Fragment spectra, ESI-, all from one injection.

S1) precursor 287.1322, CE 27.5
mz 79.9574 abund 2, mz 96.9601 abund 100 = HO4S- loss of C14H22, mz 117.0713 abund 2, mz 287.1322 abund 72 = C14H23O4S- precursor
-> C14H23O4S-; most likely C14H24O4S as [M-H]-. No structure assigned.

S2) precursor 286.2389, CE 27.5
mz 70.0298 abund 1 = C3H4NO-, mz 74.0612 abund 2 = C3H8NO-, mz 96.9601 abund 1, mz 117.0711 abund 1 = C9H9- loss of C7H23NO3, mz 118.0510 abund 1 = C4H8NO3- loss of C12H24, mz 240.2332 abund 3 = C15H30NO- loss of CH2O2, mz 242.2121 abund 2, mz 242.2490 abund 1 = C15H32NO- loss of CO2, mz 268.2283 abund 1 = C16H30NO2- loss of H2O, mz 286.2386 abund 100 = C16H32NO3- precursor
-> Composition C16H32NO3-; not identified further.

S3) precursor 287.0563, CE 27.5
mz 57.0345 abund 13 = C3H5O-, mz 125.0245 abund 100 = C6H5O3- loss of C9H6O3, mz 126.0278 abund 2, mz 161.0244 abund 10 = C9H5O3- loss of C6H6O3, mz 162.0322 abund 3, mz 164.0114 abund 3, mz 287.0562 abund 12 = C15H11O6- precursor
-> Composition C15H11O6-; not identified further.

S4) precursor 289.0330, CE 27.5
mz 78.9590 abund 13 = O3P-, mz 85.0295 abund 8 = C4H5O2-, mz 87.0087 abund 3, mz 93.0346 abund 3, mz 96.9697 abund 20 = H2O4P- loss of C7H12O6, mz 133.0143 abund 2, mz 191.0561 abund 100 = C7H11O6- loss of H3PO4, mz 192.0596 abund 3
-> Composition C7H14O10P-; not identified further. Likely class: Organooxygen compounds.

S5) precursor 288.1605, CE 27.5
mz 93.0346 abund 2 = C6H5O- loss of C11H17NO2, mz 108.0455 abund 5 = C6H6NO- loss of C11H16O2, mz 109.0295 abund 5 = C6H5O2- loss of C11H17NO, mz 134.0248 abund 37 = C7H4NO2- loss of C10H18O, mz 135.0329 abund 9 = C7H5NO2-•, mz 136.0404 abund 40 = C7H6NO2- loss of C10H16O, mz 148.0404 abund 1, mz 149.0487 abund 1, mz 176.0353 abund 4 = C9H6NO3- loss of C8H16, mz 288.1604 abund 100 = C17H22NO3- precursor
-> C17H22NO3-; most likely C17H23NO3 as [M-H]-. No structure assigned.

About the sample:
Organism listed for the study: Adiantum capillus-veneris
Mass spectrometer: Q Exactive
Data set: Reference metabolome of Adiantum capillus-veneris, several tissues, redundant spectra removed
